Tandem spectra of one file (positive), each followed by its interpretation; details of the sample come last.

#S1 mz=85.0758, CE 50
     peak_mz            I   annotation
     42.0338         5591 C2H4N+ loss of C2H5N
     44.0494        10000 C2H6N+ loss of C2H3N
     85.0759         1223  precursor
Interpretation: The ion is C4H9N2+. (p = 0.99). Retention 2 s.

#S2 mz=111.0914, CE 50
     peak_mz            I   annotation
     42.0336          344 C2H4N+ loss of C4H7N
     43.0540          196 C3H7+ loss of C3H4N2
     51.9504          161
     70.0650         2612 C4H8N+ loss of C2H3N
     90.9570          176
     91.0057          204
    100.0110          273
    111.0916        10000  precursor
Interpretation: The ion is C6H11N2+. (p = 0.96). Retention 3 s.

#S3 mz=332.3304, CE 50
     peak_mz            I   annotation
     58.0650         3938     C3H8N+
     91.0541        10000      C7H7+
    240.2684         2930 C16H34N+ loss of C7H8
    332.3307         9038  precursor
Interpretation: Benzyl-dimethyl-tetradecylammonium, CCCCCCCCCCCCCC[N+](C)(C)Cc1ccccc1 or a close isomer (C23H42N, [M]+). Likely class: Benzene and substituted derivatives. (p = 0.97). Retention 7 s.
Chance of each structure for C23H42N [M]+: 97% Benzyl-dimethyl-tetradecylammonium, CCCCCCCCCCCCCC[N+](C)(C)Cc1ccccc1; 3% something else

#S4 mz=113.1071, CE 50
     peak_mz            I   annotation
     42.0339         3333 C2H4N+ loss of C4H9N
     47.0298         1157
     71.9260         1256
     96.0811         1321 C6H10N+ loss of NH3
    113.1073        10000  precursor
Interpretation: The ion is C6H13N2+. (p = 0.98). Retention 9 s.

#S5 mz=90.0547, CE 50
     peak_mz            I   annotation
     44.0494        10000 C2H6N+ loss of CH2O2
     50.9586         1045
     72.0809         3000
Interpretation: The ion is C3H8NO2+. (p = 1.00). Retention 10 s.
Chance of each structure for C3H7NO2 [M+H]+: 9% Alanine, CC(N)C(=O)O; 4% beta-Alanine, NCCC(=O)O; 4% Sarcosine, CNCC(=O)O; 83% something else

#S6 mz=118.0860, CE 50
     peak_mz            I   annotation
     59.0730         1753
     61.9069         1541
     72.0809        10000 C4H10N+ loss of CH2O2
     86.0969         2181
    118.0860         9346  precursor
Interpretation: The ion is C5H12NO2+. (p = 1.00). Retention 10 s.

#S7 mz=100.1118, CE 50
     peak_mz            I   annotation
     82.9648         2169
     83.0855         5054 C6H11+ loss of NH3
     90.8768         1995
    100.1118        10000  precursor
Interpretation: The ion is C6H14N+. (p = 1.00). Retention 11 s.

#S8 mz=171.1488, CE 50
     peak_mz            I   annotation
     46.0651        10000     C2H8N+
     55.0541         2969      C4H7+
     72.0444         8120 C3H6NO+ loss of C6H13N
     83.0854         2878 C6H11+ (*C1CCCCC1)
     89.0709         4990 C3H9N2O+ loss of C6H10
    171.1490         6113  precursor
Interpretation: [M+H]+ of C9H18N2O: 3-Cyclohexyl-1,1-dimethylurea, CN(C)C(=O)NC1CCCCC1. Likely class: Organic carbonic acids and derivatives. (p = 0.92). Retention 17 s.
Chance of each structure for C9H18N2O [M+H]+: 92% 3-Cyclohexyl-1,1-dimethylurea, CN(C)C(=O)NC1CCCCC1; 8% something else

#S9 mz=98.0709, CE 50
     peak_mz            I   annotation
     42.0338         1929 C2H4N+ loss of C2H4N2
     54.0338         4504 C3H4N+ loss of CH4N2
     57.0446         6021 C2H5N2+ loss of C2H3N
     81.0447         6812 C4H5N2+ loss of NH3
     98.0713        10000  precursor
Interpretation: The ion is C4H8N3+. (p = 1.00). Retention 18 s.

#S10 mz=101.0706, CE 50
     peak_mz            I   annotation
     42.0338          458 C2H4N+ loss of C2H5NO
     43.0178          496 C2H3O+ loss of C2H6N2
     59.0603        10000 C2H7N2+ loss of C2H2O
     60.0443          561 C2H6NO+ loss of C2H3N
    101.0707          792  precursor
Interpretation: Likely formula C4H8N2O ([M+H]+, ion C4H9N2O+). (p = 0.99). Retention 18 s.

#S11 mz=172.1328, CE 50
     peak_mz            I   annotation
     49.9918         3369
     67.0545         7114      C5H7+
    109.1012        10000 C8H13+ loss of CH5NO2
Interpretation: The ion is C9H18NO2+. (p = 0.99). Retention 19 s.

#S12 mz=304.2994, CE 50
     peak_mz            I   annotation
     57.0698          240
     58.0651         3835     C3H8N+
     91.0541        10000      C7H7+
    212.2374         2581 C14H30N+ loss of C7H8
    213.9673          233
    304.2997         6348  precursor
Interpretation: The ion is C21H38N+. Likely class: Benzene and substituted derivatives. (p = 1.00). Retention 20 s.

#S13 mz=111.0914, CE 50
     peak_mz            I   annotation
     42.0338          469 C2H4N+ loss of C4H7N
     70.0650         2029 C4H8N+ loss of C2H3N
     76.0618          344
    100.0108          342
    111.0916        10000  precursor
Interpretation: The ion is C6H11N2+. (p = 0.99). Retention 31 s.

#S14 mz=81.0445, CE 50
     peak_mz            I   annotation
     40.0181        10000 C2H2N+ loss of C2H3N
     54.0338         5215 C3H4N+ loss of HCN
     73.8840         4185
     81.0447         7573  precursor
Interpretation: The ion is C4H5N2+. (p = 0.93). Retention 34 s.

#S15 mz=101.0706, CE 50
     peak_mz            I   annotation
     42.0339          601 C2H4N+ loss of C2H5NO
     43.0179          736 C2H3O+ loss of C2H6N2
     48.0217          558
     59.0603        10000 C2H7N2+ loss of C2H2O
     85.1141          642
Interpretation: Likely formula C4H8N2O ([M+H]+, ion C4H9N2O+). (p = 0.98). Retention 38 s.

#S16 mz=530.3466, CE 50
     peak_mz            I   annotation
     57.0698         1610      C4H9+
     69.0334          912     C4H5O+
     69.0697          845      C5H9+
     79.0542          925      C6H7+
     81.0697         1142      C6H9+
     85.0647         1477     C5H9O+
     91.0541         3257      C7H7+
    105.0697          989      C8H9+
    111.0806          847    C7H11O+
    127.0752         1169   C7H11O2+
    133.1011        10000    C10H13+
    149.0961         3237   C10H13O+
    153.0907          950   C9H13O2+
    171.1014         1656   C9H15O3+
Interpretation: The ion is C31H48NO6+. Likely class: Benzene and substituted derivatives. (p = 0.97). Retention 43 s.

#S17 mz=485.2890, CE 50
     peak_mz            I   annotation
     91.0541         5386      C7H7+
    104.0619          371
    105.0698         1571      C8H9+
    133.1011        10000    C10H13+
    147.0803          322   C10H11O+
Interpretation: Level 3: C29H40O6 | [M+H]+ | CCCc1ccc(C2OC(C(O)CO)C3OC(c4ccc(CCC)cc4)OC(CCC)C3O2)cc1 or isomer. Belongs to Benzenoids > Benzene and substituted derivatives. Retention 43 s.

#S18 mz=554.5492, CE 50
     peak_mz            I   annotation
     67.0540          355      C5H7+
     69.0698          364      C5H9+
     70.0650         2152
     71.0854         1147     C5H11+
     85.1010          522     C6H13+
     88.0755         3154
     95.0853          531     C7H11+
    102.0912         1504
    270.2788         2462  C17H36NO+
    283.2626         6699  C18H35O2+
    298.3100         5811  C19H40NO+
    311.2942         2394  C20H39O2+
    316.3215          485 C19H42NO2+
    554.5496        10000  precursor
Interpretation: The ion is C35H72NO3+. (p = 0.99). Retention 45 s.

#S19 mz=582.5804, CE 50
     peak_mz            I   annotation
     67.0541          442      C5H7+
     69.0697          322
     70.0650         2078
     71.0856          879     C5H11+
     81.0697          211
     85.1012          389     C6H13+
     88.0755         2791
     95.0845          248
    102.0910         1263
    298.2661          276
    298.3100         8340  C19H40NO+
    311.2939         7480  C20H39O2+
    316.3206          781 C19H42NO2+
    582.5809        10000  precursor
Interpretation: The ion is C37H76NO3+. (p = 0.98). Retention 45 s.

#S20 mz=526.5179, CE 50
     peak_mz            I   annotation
     57.0698         2961      C4H9+
     67.0542          403      C5H7+
     70.0650         2905
     71.0854         1555     C5H11+
     81.0698          401      C6H9+
     85.1011          660     C6H13+
     88.0756         3997
     89.0596          824
     95.0854          651     C7H11+
    102.0912         2174
    270.2788         8652  C17H36NO+
    283.2629        10000  C18H35O2+
    288.2897          846 C17H38NO2+
    526.5184         8755  precursor
Interpretation: The ion is C33H68NO3+. (p = 0.98). Retention 45 s.

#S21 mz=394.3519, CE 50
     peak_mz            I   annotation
     57.0698        10000      C4H9+
     71.0855         4009     C5H11+
     85.1013         2651     C6H13+
     89.0595         8130
     95.8758         1042
    133.0858         2496
    160.0698         1285
    184.9899          969
    186.0522         1058
    195.1233         3206   C8H19O5+
Interpretation: Likely formula C21H44O5 ([M+NH4]+, ion C21H48NO5+). Likely class: Organooxygen compounds. (p = 0.95). Retention 45 s.
Chance of each structure for C21H44O5 [M+NH4]+: 48% 2-[2-[2-(2-tridecoxyethoxy)ethoxy]ethoxy]ethanol, CCCCCCCCCCCCCOCCOCCOCCOCCO; 52% something else

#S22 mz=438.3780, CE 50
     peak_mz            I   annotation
     57.0699         4805      C4H9+
     64.0255         1403
     71.0856         2522     C5H11+
     89.0596        10000
    133.0859         4380
    151.0979         1237
    239.1499         2042
    258.0148         1410
    337.9138         1431
Interpretation: Likely formula C23H48O6 ([M+NH4]+, ion C23H52NO6+). Likely class: Organooxygen compounds. (p = 0.94). Retention 45 s.
Chance of each structure for C23H48O6 [M+NH4]+: 30% 2-[2-[2-[2-(2-tridecoxyethoxy)ethoxy]ethoxy]ethoxy]ethanol, CCCCCCCCCCCCCOCCOCCOCCOCCOCCO; 70% something else

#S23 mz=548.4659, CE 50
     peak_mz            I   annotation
     60.9420          329
     70.0651         1327
     71.0855          457     C5H11+
     85.1012          227
     87.0439          561    C4H7O2+
     88.0756         3110
    102.0910          545
    106.0860          214
    203.1429         2051   C14H19O+
    219.1743        10000   C15H23O+
    270.2419          233
    270.2791         5610  C17H36NO+
    288.2896          337
    548.4668         6733  precursor
Interpretation: Level 4: C34H62NO4+. Retention 46 s.

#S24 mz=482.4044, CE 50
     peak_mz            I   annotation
     57.0699         2856      C4H9+
     71.0855         2800     C5H11+
     89.0596        10000
     91.1020         1285
    133.0859         4771
    177.1134         2012
    235.8135         1550
    348.8040         1364
    440.4758         1246
Interpretation: Likely formula C25H52O7 ([M+NH4]+, ion C25H56NO7+). Likely class: Organooxygen compounds. (p = 0.93). Retention 46 s.
Chance of each structure for C25H52O7 [M+NH4]+: 30% CCCCCCCCCCCCCOCCOCCOCCOCCOCCOCCO; 11% CC(C)CCCCCCCCCCOCCOCCOCCOCCOCCOCCO; 59% something else

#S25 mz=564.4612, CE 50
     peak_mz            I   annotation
     70.0650         1716     C4H8N+
     85.0284          745    C4H5O2+
     88.0756         4629   C4H10NO+
     99.0440         2032    C5H7O2+
    102.0914          994   C5H12NO+
    128.0469         1254
    133.1014          797    C10H13+
    175.1117          802   C12H15O+
    259.1690          641  C17H23O2+
    265.1440          629  C15H21O4+
    270.2790         8081  C17H36NO+
    321.2062         1702  C19H29O4+
    546.4526         1126 C34H60NO4+ loss of H2O
    564.4609        10000  precursor
Interpretation: Ion C34H62NO5+; neutral C34H61NO5, RDBE 5; structure open. Retention 47 s.

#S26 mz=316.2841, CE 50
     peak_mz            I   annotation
     56.0496         3464     C3H6N+
     57.0700         4644      C4H9+
     74.0599         9233    C3H8NO+
     88.0761         1846   C4H10NO+
    134.0813         4893  C5H12NO3+
    184.8409         1135
    316.2832        10000  precursor
Interpretation: The ion is C18H38NO3+. (p = 0.99). Retention 47 s.

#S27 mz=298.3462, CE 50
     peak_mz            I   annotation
     57.0698          742      C4H9+
     58.0650          198     C3H8N+
     71.0855          291     C5H11+
     72.0807          243    C4H10N+
     74.0963         2686    C4H12N+
     85.1010          138     C6H13+
    298.3465        10000  precursor
Interpretation: The ion is C20H44N+. Likely class: Organonitrogen compounds. (p = 1.00). Retention 47 s.

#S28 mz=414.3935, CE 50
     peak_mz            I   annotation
     57.0698         5449      C4H9+
     70.0651         2220     C4H8N+
     71.0858          660     C5H11+
     73.0285         1144    C3H5O2+
     88.0755         3169   C4H10NO+
    171.1378        10000  C10H19O2+
    181.9324          537
    241.2283          547
    270.2791         4541  C17H36NO+
    414.3946         4211  precursor
Interpretation: Best ion formula, uncertain: C25H52NO3+. (p = 0.53). Retention 47 s.

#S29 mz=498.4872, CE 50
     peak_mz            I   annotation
     57.0698         2932      C4H9+
     65.0867         1310
     70.0650         3613     C4H8N+
     85.1012         1233     C6H13+
     88.0759         4434   C4H10NO+
    102.0911         1382   C5H12NO+
    227.1276         1254
    255.2317         9077  C16H31O2+
    270.2796         6968  C17H36NO+
    498.4882        10000  precursor
Interpretation: The ion is C31H64NO3+. Likely class: Fatty Acyls. (p = 0.91). Retention 48 s.

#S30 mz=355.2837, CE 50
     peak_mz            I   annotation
     55.0543         4429      C4H7+
     57.0699         9478      C4H9+
     67.0542         9868      C5H7+
     69.0700         8096      C5H9+
     71.0854        10000     C5H11+
     81.0698         7173      C6H9+
     83.0853         7524     C6H11+
     95.0860         5171     C7H11+
    109.1010         5254     C8H13+
    310.1576         4578
    338.8194         4314
Interpretation: The ion is C21H39O4+. (p = 1.00). Retention 48 s.

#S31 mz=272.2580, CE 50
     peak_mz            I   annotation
     57.0700        10000      C4H9+
     58.0653         5146     C3H8N+
    244.2627         6577 C15H34NO+ loss of CO
    272.2577         7197  precursor
Interpretation: The ion is C16H34NO2+. (p = 1.00). Retention 48 s.
Chance of each structure for C16H33NO2 [M+H]+: 25% 2-(Dodecyldimethylammonio)acetate, CCCCCCCCCCCC[N+](C)(C)CC(=O)[O-]; 75% something else

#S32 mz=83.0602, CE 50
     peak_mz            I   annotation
     42.0338        10000 C2H4N+ loss of C2H3N
     58.9339          201
     75.9252          222
     83.0603         1153  precursor
Interpretation: The ion is C4H7N2+. (p = 1.00). Retention 48 s.

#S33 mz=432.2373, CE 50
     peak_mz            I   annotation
     69.0335         1200     C4H5O+
    105.0698        10000      C8H9+
    121.0646         2090     C8H9O+
    133.1015         2067    C10H13+
    147.8121          911
Interpretation: Best ion formula, uncertain: C24H34NO6+. (p = 0.80). Retention 48 s.

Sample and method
Mass spectrometer: Thermo Orbitrap Exploris 240
Run details: run type: blank
Dataset: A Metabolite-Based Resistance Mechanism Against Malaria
